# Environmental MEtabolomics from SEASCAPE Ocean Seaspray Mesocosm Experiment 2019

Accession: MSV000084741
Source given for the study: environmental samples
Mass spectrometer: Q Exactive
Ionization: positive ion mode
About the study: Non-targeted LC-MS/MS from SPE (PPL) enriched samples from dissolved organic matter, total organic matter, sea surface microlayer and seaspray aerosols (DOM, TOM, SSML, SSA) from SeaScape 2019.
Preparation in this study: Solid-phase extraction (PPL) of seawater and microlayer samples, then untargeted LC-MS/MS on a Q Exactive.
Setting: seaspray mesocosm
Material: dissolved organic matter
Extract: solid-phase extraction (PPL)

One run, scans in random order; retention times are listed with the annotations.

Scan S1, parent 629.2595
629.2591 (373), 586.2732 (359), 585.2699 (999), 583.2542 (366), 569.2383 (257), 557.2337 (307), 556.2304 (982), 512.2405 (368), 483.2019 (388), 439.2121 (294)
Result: Ion C34H37N4O8+, likely [M+H]+ of C34H36N4O8; structure open. Class: Tetrapyrroles and derivatives. Retention time: 16.2 min.
Annotated peaks: 439.2121: C27H27N4O2+ loss of C7H10O6 | 483.2019: C28H27N4O4+ loss of C6H10O4 | 569.2383: C32H33N4O6+ loss of C2H4O2 | 583.2542: C33H35N4O6+ loss of CH2O2 | 585.2699: C33H37N4O6+ loss of CO2 | 629.2591: C34H37N4O8+ precursor

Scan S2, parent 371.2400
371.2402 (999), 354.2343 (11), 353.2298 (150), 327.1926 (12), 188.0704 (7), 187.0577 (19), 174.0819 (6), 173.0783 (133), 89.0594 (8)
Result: Ion C18H36NaO6+, likely [M+Na]+ of C18H36O6; structure open. Retention time: 13.9 min.
Annotated peaks: 89.0594: C4H9O2+ | 173.0783: C6H14NaO4+ loss of C12H22O2 | 187.0577: C6H12NaO5+ loss of C12H24O | 353.2298: C18H34NaO5+ loss of H2O | 371.2402: C18H36NaO6+ precursor

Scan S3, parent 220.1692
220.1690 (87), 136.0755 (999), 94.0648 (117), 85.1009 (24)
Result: Ion C14H22NO+, likely [M+H]+ of C14H21NO; structure open. Retention time: 16.4 min.
Annotated peaks: 94.0648: C6H8N+ loss of C8H14O | 136.0755: C8H10NO+ loss of C6H12 | 220.1690: C14H22NO+ precursor

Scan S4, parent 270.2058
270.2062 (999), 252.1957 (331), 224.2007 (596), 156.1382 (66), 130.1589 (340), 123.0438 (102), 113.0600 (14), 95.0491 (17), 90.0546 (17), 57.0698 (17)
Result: Ion C15H28NO3+, likely [M+H]+ of C15H27NO3; structure open. Retention time: 14.1 min.
Annotated peaks: 123.0438: C7H7O2+ loss of C8H21NO | 130.1589: C8H20N+ loss of C7H8O3 | 156.1382: C9H18NO+ loss of C6H10O2 | 224.2007: C14H26NO+ loss of CH2O2 | 252.1957: C15H26NO2+ loss of H2O | 270.2062: C15H28NO3+ precursor

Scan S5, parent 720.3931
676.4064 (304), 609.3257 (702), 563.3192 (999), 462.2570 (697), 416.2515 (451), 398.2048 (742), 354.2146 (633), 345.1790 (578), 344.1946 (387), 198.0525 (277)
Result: Ion C37H55N5NaO8+, likely [M+Na]+ of C37H55N5O8; structure open. Retention time: 17.9 min.
Annotated peaks: 198.0525: C10H9NNaO2+ | 344.1946: C17H27N3NaO3+ | 345.1790: C17H23N5O3+• | 354.2146: C19H29N3NaO2+ | 398.2048: C20H29N3NaO4+ | 416.2515: C21H35N3NaO4+ | 462.2570: C22H37N3NaO6+ | 563.3192: C30H44N4NaO5+ loss of C7H11NO3

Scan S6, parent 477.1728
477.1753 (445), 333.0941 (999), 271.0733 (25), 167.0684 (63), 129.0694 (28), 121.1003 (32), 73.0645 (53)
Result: Ion formula C22H30NaO10+; adduct and structure open. Retention time: 17.6 min.
Annotated peaks: 73.0645: C4H9O+ | 167.0684: C7H12NaO3+ | 333.0941: C15H18NaO7+ loss of C7H12O3 | 477.1753: C22H30NaO10+ precursor

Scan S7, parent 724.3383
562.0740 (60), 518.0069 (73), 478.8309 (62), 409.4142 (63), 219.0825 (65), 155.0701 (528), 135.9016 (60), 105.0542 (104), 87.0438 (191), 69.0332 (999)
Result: Ion C32H54NO17+, likely [M+NH4]+ of C32H50O17; structure open. Class: Carboxylic acids and derivatives. Another ion of the same compound would help confirm this. Retention time: 15.9 min.
Annotated peaks: 69.0332: C4H5O+ | 87.0438: C4H7O2+ | 105.0542: C4H9O3+ | 155.0701: C8H11O3+

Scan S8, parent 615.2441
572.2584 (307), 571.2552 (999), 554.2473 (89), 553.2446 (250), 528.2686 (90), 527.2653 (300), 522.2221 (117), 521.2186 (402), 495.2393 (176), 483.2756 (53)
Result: Ion C33H35N4O8+, likely [M+H]+ of C33H34N4O8; structure open. Class: Tetrapyrroles and derivatives. Retention time: 17.7 min.
Annotated peaks: 483.2756: C30H35N4O2+ loss of C3O6 | 521.2186: C31H29N4O4+ loss of C2H6O4 | 527.2653: C31H35N4O4+ loss of C2O4 | 553.2446: C32H33N4O5+ loss of CH2O3 | 571.2552: C32H35N4O6+ loss of CO2

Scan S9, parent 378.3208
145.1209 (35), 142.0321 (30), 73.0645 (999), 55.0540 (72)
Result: Ion formula C20H44NO5+; adduct and structure open. Retention time: 17.9 min.
Annotated peaks: 55.0540: C4H7+ | 73.0645: C4H9O+
Ranked candidates: 1,6,11,16,21-pentaoxacyclopentacosane, C1CCOCCCCOCCCCOCCCCOCCCCOC1 as [M+NH4]+ 49% | 4-[4-[4-[4-(4-aminobutoxy)butoxy]butoxy]butoxy]butan-1-ol, NCCCCOCCCCOCCCCOCCCCOCCCCO as [M+H]+ 6% | none of these 45%

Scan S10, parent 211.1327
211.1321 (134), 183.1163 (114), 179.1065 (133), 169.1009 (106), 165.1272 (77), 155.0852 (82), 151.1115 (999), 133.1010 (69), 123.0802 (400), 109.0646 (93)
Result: Ion formula C12H19O3+; adduct and structure open. Retention time: 13.7 min.
Annotated peaks: 109.0646: C7H9O+ loss of C5H10O2 | 123.0802: C8H11O+ loss of C4H8O2 | 133.1010: C10H13+ loss of C2H6O3 | 151.1115: C10H15O+ loss of C2H4O2 | 165.1272: C11H17O+ loss of CH2O2 | 179.1065: C11H15O2+ loss of CH4O | 211.1321: C12H19O3+ precursor

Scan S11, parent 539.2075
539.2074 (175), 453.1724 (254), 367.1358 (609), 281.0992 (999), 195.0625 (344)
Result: Ion formula C24H36NaO12+; adduct and structure open. Retention time: 17.0 min.
Annotated peaks: 195.0625: C8H12NaO4+ | 281.0992: C12H18NaO6+ | 367.1358: C16H24NaO8+ loss of C8H12O4 | 453.1724: C20H30NaO10+ loss of C4H6O2 | 539.2074: C24H36NaO12+ precursor

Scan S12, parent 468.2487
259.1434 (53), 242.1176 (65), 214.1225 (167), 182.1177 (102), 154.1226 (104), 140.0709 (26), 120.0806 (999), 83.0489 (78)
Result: C26H34N3O5+ fits the precursor and fragments; [M+H]+ of C26H33N3O5. Structure not assigned. Retention time: 17.3 min.
Annotated peaks: 83.0489: C5H7O+ | 120.0806: C8H10N+ | 154.1226: C9H16NO+ | 182.1177: C10H16NO2+ | 214.1225: C14H16NO+ | 242.1176: C15H16NO2+ | 259.1434: C15H19N2O2+

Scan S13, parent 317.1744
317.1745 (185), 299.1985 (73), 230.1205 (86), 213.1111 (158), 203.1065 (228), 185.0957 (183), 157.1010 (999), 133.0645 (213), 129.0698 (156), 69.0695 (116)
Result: Ion C19H25O4+, likely [M+H]+ of C19H24O4; structure open. Retention time: 15.3 min.
Annotated peaks: 69.0695: C5H9+ | 129.0698: C10H9+ loss of C9H16O4 | 133.0645: C9H9O+ loss of C10H16O3 | 157.1010: C12H13+ loss of C7H12O4 | 185.0957: C13H13O+ loss of C6H12O3 | 203.1065: C13H15O2+ loss of C6H10O2 | 213.1111: C11H17O4+ loss of C8H8 | 317.1745: C19H25O4+ precursor

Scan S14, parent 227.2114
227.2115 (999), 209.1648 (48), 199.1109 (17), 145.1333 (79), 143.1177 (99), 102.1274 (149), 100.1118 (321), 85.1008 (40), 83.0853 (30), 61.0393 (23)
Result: Ion C13H27N2O+, likely [M+H]+ of C13H26N2O; structure open. Retention time: 14.9 min.
Annotated peaks: 83.0853: C6H11+ loss of C7H16N2O | 85.1008: C6H13+ loss of C7H14N2O | 100.1118: C6H14N+ loss of C7H13NO | 102.1274: C6H16N+ loss of C7H11NO | 143.1177: C7H15N2O+ loss of C6H12 | 145.1333: C7H17N2O+ loss of C6H10 | 227.2115: C13H27N2O+ precursor
Ranked candidates for C13H26N2O [M+H]+: 1-cyclohexyl-3-(3-methylpentan-2-yl)urea, CCC(C)C(C)NC(=O)NC1CCCCC1 9% | 1-cyclohexyl-3-(3,3-dimethylbutan-2-yl)urea, CC(NC(=O)NC1CCCCC1)C(C)(C)C 6% | none of these 85%

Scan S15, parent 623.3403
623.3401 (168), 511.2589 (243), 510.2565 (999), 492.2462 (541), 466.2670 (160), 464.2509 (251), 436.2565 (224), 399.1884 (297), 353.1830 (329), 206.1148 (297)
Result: Ion C32H48N4NaO7+, likely [M+Na]+ of C32H48N4O7; structure open. Retention time: 18.0 min.
Annotated peaks: 206.1148: C10H17NNaO2+ | 353.1830: C19H26N2NaO3+ | 399.1884: C20H28N2NaO5+ | 436.2565: C24H35N3NaO3+ loss of C8H13NO4 | 464.2509: C25H35N3NaO4+ loss of C7H13NO3 | 466.2670: C25H37N3NaO4+ loss of C7H11NO3 | 492.2462: C26H35N3NaO5+ loss of C6H13NO2 | 510.2565: C26H37N3NaO6+ loss of C6H11NO | 623.3401: C32H48N4NaO7+ precursor

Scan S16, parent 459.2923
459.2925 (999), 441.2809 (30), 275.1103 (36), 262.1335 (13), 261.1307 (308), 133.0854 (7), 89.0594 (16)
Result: Ion C22H44NaO8+, likely [M+Na]+ of C22H44O8; structure open. Retention time: 14.3 min.
Annotated peaks: 89.0594: C4H9O2+ | 261.1307: C10H22NaO6+ loss of C12H22O2 | 275.1103: C10H20NaO7+ loss of C12H24O | 441.2809: C22H42NaO7+ loss of H2O | 459.2925: C22H44NaO8+ precursor

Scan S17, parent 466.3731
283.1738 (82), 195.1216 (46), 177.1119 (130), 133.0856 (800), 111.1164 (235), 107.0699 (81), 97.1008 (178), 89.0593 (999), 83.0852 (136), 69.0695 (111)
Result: Ion C24H52NO7+, likely [M+NH4]+ of C24H48O7; structure open. Class: Organooxygen compounds. Retention time: 18.5 min.
Annotated peaks: 69.0695: C5H9+ | 83.0852: C6H11+ | 97.1008: C7H13+ | 107.0699: C4H11O3+ | 111.1164: C8H15+ | 195.1216: C8H19O5+ | 283.1738: C12H27O7+ loss of C12H25N
Ranked candidates for C24H48O7 [M+NH4]+: CCCCCCCCCCC=COCCOCCOCCOCCOCCOCCO (in silico) 8% | OCCOCCOCCOCCOCCOCCOC1CCCCCCCCCCC1 (in silico) 5% | none of these 87%

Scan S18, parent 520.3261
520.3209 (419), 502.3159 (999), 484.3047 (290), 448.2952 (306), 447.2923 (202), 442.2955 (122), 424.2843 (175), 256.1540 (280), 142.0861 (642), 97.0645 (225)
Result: Ion formula C29H46NO7+; adduct and structure open. Retention time: 13.6 min.
Annotated peaks: 97.0645: C6H9O+ | 142.0861: C7H12NO2+ | 256.1540: C13H22NO4+ | 424.2843: C27H38NO3+ loss of C2H8O4 | 442.2955: C27H40NO4+ loss of C2H6O3 | 484.3047: C29H42NO5+ loss of 2 H2O | 502.3159: C29H44NO6+ loss of H2O | 520.3209: C29H46NO7+ precursor

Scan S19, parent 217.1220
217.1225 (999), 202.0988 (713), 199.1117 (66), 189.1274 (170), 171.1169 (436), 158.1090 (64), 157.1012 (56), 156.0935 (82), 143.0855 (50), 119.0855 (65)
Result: Ion formula C14H17O2+; adduct and structure open. Retention time: 17.3 min.
Annotated peaks: 119.0855: C9H11+ loss of C5H6O2 | 143.0855: C11H11+ loss of C3H6O2 | 156.0935: C12H12+• | 157.1012: C12H13+ loss of C2H4O2 | 171.1169: C13H15+ loss of CH2O2 | 189.1274: C13H17O+ loss of CO | 199.1117: C14H15O+ loss of H2O | 202.0988: C13H14O2+• | 217.1225: C14H17O2+ precursor

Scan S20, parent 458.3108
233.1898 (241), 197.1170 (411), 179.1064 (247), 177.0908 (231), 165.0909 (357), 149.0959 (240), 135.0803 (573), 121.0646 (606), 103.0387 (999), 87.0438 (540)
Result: Ion C24H44NO7+, likely [M+NH4]+ of C24H40O7; structure open. Retention time: 18.8 min.
Annotated peaks: 87.0438: C4H7O2+ | 103.0387: C4H7O3+ | 121.0646: C8H9O+ | 135.0803: C9H11O+ | 149.0959: C10H13O+ | 165.0909: C10H13O2+ | 177.0908: C11H13O2+ | 179.1064: C11H15O2+ | 197.1170: C11H17O3+ | 233.1898: C16H25O+
Ranked candidates for C24H40O7 [M+NH4]+: CC(C)(C)CC(C)(C)c1ccc(OCCOCCOCCOCCOCC(=O)O)cc1 (in silico) 12% | CCCCCC(C)(C)c1ccc(OCCOCCOCCOCCOCC(=O)O)cc1 10% | none of these 78%

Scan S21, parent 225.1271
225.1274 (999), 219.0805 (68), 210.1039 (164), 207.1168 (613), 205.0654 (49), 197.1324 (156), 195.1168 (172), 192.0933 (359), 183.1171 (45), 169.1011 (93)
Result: Ion formula C16H17O+; adduct and structure open. Retention time: 16.0 min.
Annotated peaks: 169.1011: C13H13+ loss of C3H4O | 183.1171: C14H15+ loss of C2H2O | 192.0933: C15H12+• | 195.1168: C15H15+ loss of CH2O | 197.1324: C15H17+ loss of CO | 207.1168: C16H15+ loss of H2O | 210.1039: C15H14O+• | 225.1274: C16H17O+ precursor

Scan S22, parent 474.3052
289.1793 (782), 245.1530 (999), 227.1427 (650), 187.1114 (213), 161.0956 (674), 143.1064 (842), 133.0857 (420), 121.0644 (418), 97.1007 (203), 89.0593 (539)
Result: Ion C24H44NO8+, likely [M+NH4]+ of C24H40O8; structure open. Retention time: 13.4 min.
Annotated peaks: 89.0593: C4H9O2+ | 97.1007: C7H13+ | 121.0644: C8H9O+ | 133.0857: C6H13O3+ | 143.1064: C8H15O2+ | 161.0956: C11H13O+ | 187.1114: C13H15O+ | 227.1427: C16H19O+ | 245.1530: C16H21O2+

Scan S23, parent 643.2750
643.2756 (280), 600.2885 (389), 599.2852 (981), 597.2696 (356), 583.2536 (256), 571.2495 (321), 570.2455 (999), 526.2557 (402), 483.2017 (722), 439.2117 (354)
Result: Ion C35H39N4O8+, likely [M+H]+ of C35H38N4O8; structure open. Class: Tetrapyrroles and derivatives. Retention time: 18.2 min.
Annotated peaks: 570.2455: C32H34N4O6+• | 583.2536: C33H35N4O6+ loss of C2H4O2 | 597.2696: C34H37N4O6+ loss of CH2O2 | 599.2852: C34H39N4O6+ loss of CO2 | 643.2756: C35H39N4O8+ precursor

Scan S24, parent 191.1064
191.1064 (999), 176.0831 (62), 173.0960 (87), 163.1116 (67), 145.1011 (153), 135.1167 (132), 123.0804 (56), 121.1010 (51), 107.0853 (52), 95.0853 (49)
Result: Ion C12H15O2+, likely [M+H]+ of C12H14O2; structure open. Retention time: 16.5 min.
Annotated peaks: 95.0853: C7H11+ loss of C5H4O2 | 107.0853: C8H11+ loss of C4H4O2 | 121.1010: C9H13+ loss of C3H2O2 | 123.0804: C8H11O+ loss of C4H4O | 135.1167: C10H15+ loss of C2O2 | 145.1011: C11H13+ loss of CH2O2 | 163.1116: C11H15O+ loss of CO | 173.0960: C12H13O+ loss of H2O | 176.0831: C11H12O2+• | 191.1064: C12H15O2+ precursor

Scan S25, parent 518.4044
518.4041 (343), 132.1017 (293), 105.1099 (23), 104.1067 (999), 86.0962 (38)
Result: Ion formula C28H56NO7+; adduct and structure open. Retention time: 18.6 min.
Annotated peaks: 104.1067: C5H14NO+ | 132.1017: C6H14NO2+ | 518.4041: C28H56NO7+ precursor

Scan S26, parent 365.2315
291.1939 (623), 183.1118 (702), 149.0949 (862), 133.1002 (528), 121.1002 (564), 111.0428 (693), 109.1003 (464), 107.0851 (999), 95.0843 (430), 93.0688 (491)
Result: Ion formula C21H33O5+; adduct and structure open. Retention time: 17.8 min.
Annotated peaks: 93.0688: C7H9+ | 107.0851: C8H11+ | 109.1003: C8H13+ | 121.1002: C9H13+ | 133.1002: C10H13+ | 149.0949: C10H13O+ | 291.1939: C18H27O3+ loss of C3H6O2
